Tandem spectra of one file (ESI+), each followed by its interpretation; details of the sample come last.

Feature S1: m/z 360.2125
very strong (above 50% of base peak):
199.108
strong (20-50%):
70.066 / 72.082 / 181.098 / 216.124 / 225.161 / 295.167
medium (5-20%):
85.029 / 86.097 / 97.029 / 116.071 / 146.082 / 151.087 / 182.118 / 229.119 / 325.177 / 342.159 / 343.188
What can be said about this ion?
Ion C16H30N3O6+, likely [M+H]+ of C16H29N3O6; structure open. tR 5.4 min.
Annotated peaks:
m/z 70.066 C4H8N+
m/z 72.082 C4H10N+
m/z 85.029 C4H5O2+
m/z 86.097 C5H12N+
m/z 97.029 C5H5O2+
m/z 116.071 C5H10NO2+
m/z 146.082 C6H12NO3+
m/z 151.087 C8H11N2O+
m/z 181.098 C9H13N2O2+
m/z 182.118 C10H16NO2+
m/z 199.108 C9H15N2O3+
m/z 216.124 C10H18NO4+
m/z 225.161 C12H21N2O2+
m/z 229.119 C10H17N2O4+
m/z 295.167 C15H23N2O4+ (CH7NO2 lost)
m/z 325.177 C16H25N2O5+ (H2O + NH3 lost)
m/z 343.188 C16H27N2O6+ (NH3 lost)

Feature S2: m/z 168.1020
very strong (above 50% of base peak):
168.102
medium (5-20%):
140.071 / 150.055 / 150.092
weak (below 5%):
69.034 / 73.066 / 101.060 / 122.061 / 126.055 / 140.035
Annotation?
The ion is C9H14NO2+. tR 5.4 min.
Structure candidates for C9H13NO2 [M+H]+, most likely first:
4-(3-hydroxypropylamino)phenol, OCCCNc1ccc(O)cc1 24%
pyrithyldione, CCC1(CC)C(=O)C=CN=C1O 13%
none of these 63%
Annotated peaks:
m/z 69.034 C4H5O+ (C5H9NO lost)
m/z 73.066 C4H9O+ (C5H5NO lost)
m/z 101.060 C5H9O2+ (C4H5N lost)
m/z 122.061 C7H8NO+ (C2H6O lost)
m/z 126.055 C6H8NO2+ (C3H6 lost)
m/z 140.071 C7H10NO2+ (C2H4 lost)
m/z 150.092 C9H12NO+ (H2O lost)
m/z 168.102 C9H14NO2+ precursor

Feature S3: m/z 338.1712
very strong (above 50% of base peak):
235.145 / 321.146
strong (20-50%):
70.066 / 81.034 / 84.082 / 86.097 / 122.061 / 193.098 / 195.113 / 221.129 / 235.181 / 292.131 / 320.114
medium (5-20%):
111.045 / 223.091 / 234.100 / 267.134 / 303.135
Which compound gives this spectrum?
Tentative composition C16H24N3O5+. tR 5.5 min.
Annotated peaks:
m/z 70.066 C4H8N+
m/z 81.034 C5H5O+
m/z 84.082 C5H10N+
m/z 86.097 C5H12N+
m/z 111.045 C6H7O2+
m/z 122.061 C7H8NO+
m/z 193.098 C10H13N2O2+
m/z 195.113 C10H15N2O2+
m/z 221.129 C12H17N2O2+
m/z 234.100 C12H14N2O3+•
m/z 235.145 C13H19N2O2+
m/z 267.134 C13H19N2O4+ (C3H5NO lost)
m/z 292.131 C14H18N3O4+ (C2H6O lost)
m/z 303.135 C16H19N2O4+ (H2O + NH3 lost)
m/z 321.146 C16H21N2O5+ (NH3 lost)

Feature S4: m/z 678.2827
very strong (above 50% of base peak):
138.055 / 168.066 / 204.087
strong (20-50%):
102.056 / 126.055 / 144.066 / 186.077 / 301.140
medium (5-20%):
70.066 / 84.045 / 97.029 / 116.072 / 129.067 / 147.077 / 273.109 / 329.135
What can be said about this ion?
The ion is C27H44N5O15+. tR 5.4 min.
Annotated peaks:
m/z 70.066 C4H8N+
m/z 84.045 C4H6NO+
m/z 97.029 C5H5O2+
m/z 102.056 C4H8NO2+
m/z 116.072 C5H10NO2+
m/z 126.055 C6H8NO2+
m/z 129.067 C5H9N2O2+
m/z 138.055 C7H8NO2+
m/z 144.066 C6H10NO3+
m/z 147.077 C5H11N2O3+
m/z 168.066 C8H10NO3+
m/z 186.077 C8H12NO4+
m/z 204.087 C8H14NO5+
m/z 273.109 C11H17N2O6+
m/z 301.140 C13H21N2O6+
m/z 329.135 C14H21N2O7+

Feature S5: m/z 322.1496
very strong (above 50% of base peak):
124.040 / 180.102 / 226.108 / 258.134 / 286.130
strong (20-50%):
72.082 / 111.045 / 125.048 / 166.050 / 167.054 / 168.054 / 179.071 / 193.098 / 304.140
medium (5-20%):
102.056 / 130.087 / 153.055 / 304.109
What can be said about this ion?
Ion C13H24NO8+, likely [M+H]+ of C13H23NO8; structure open. tR 5.4 min.
Annotated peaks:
m/z 72.082 C4H10N+
m/z 102.056 C4H8NO2+
m/z 111.045 C6H7O2+
m/z 124.040 C6H6NO2+
m/z 125.048 C6H7NO2+•
m/z 130.087 C6H12NO2+
m/z 153.055 C8H9O3+
m/z 166.050 C8H8NO3+
m/z 179.071 C10H11O3+
m/z 180.102 C10H14NO2+
m/z 226.108 C11H16NO4+ (C2H8O4 lost)
m/z 258.134 C12H20NO5+ (CH2O2 + H2O lost)
m/z 286.130 C13H20NO6+ (2 H2O lost)
m/z 304.140 C13H22NO7+ (H2O lost)

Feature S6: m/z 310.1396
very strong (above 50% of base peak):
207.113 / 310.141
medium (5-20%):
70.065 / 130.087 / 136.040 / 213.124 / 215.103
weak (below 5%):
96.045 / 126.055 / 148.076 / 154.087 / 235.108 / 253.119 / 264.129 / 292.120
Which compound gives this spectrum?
The ion is C14H20N3O5+. tR 5.4 min.
Annotated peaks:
m/z 70.065 C4H8N+
m/z 96.045 C5H6NO+
m/z 126.055 C6H8NO2+
m/z 130.087 C6H12NO2+
m/z 136.040 C7H6NO2+
m/z 148.076 C9H10NO+
m/z 154.087 C8H12NO2+
m/z 207.113 C11H15N2O2+
m/z 213.124 C10H17N2O3+ (C4H3NO2 lost)
m/z 215.103 C9H15N2O4+ (C5H5NO lost)
m/z 235.108 C12H15N2O3+ (C2H5NO2 lost)
m/z 253.119 C12H17N2O4+ (C2H3NO lost)
m/z 310.141 C14H20N3O5+ precursor

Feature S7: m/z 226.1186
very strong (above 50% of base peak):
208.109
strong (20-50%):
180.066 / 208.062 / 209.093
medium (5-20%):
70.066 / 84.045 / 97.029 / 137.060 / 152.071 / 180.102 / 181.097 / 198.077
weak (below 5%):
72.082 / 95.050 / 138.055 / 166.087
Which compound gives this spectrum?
The ion is C10H16N3O3+. tR 5.4 min.
Annotated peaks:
m/z 70.066 C4H8N+
m/z 72.082 C4H10N+
m/z 84.045 C4H6NO+
m/z 95.050 C6H7O+
m/z 97.029 C5H5O2+
m/z 137.060 C8H9O2+ (C2H7N3O lost)
m/z 138.055 C7H8NO2+ (C3H8N2O lost)
m/z 152.071 C8H10NO2+ (C2H6N2O lost)
m/z 166.087 C9H12NO2+ (CH4N2O lost)
m/z 180.066 C9H10NO3+ (CH6N2 lost)
m/z 181.097 C9H13N2O2+ (CH3NO lost)
m/z 208.109 C10H14N3O2+ (H2O lost)
m/z 209.093 C10H13N2O3+ (NH3 lost)

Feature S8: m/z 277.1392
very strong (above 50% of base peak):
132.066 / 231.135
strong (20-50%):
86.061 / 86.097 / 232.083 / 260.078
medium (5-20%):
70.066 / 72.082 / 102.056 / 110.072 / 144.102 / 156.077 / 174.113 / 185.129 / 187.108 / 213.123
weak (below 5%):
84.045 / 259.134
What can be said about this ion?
Ion C11H21N2O6+, likely [M+H]+ of C11H20N2O6; structure open. Likely class: Carboxylic acids and derivatives. tR 5.5 min.
Annotated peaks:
m/z 70.066 C4H8N+
m/z 72.082 C4H10N+
m/z 84.045 C4H6NO+
m/z 86.061 C4H8NO+
m/z 86.097 C5H12N+
m/z 102.056 C4H8NO2+
m/z 132.066 C5H10NO3+
m/z 144.102 C7H14NO2+
m/z 174.113 C8H16NO3+
m/z 185.129 C9H17N2O2+ (C2H4O4 lost)
m/z 187.108 C8H15N2O3+ (C3H6O3 lost)
m/z 231.135 C10H19N2O4+ (CH2O2 lost)
m/z 232.083 C9H14NO6+ (C2H7N lost)

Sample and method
Source given for the study: cereal vinegar sediment (food)
Mass spectrometer: Q Exactive HF-X
Study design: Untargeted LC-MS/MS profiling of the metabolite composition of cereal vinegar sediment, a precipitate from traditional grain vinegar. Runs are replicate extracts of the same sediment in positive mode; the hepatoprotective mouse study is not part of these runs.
Material: cereal vinegar sediment
Extract: 80% methanol
Method: positive mode, HSS T3, Q Exactive HF-X
Title: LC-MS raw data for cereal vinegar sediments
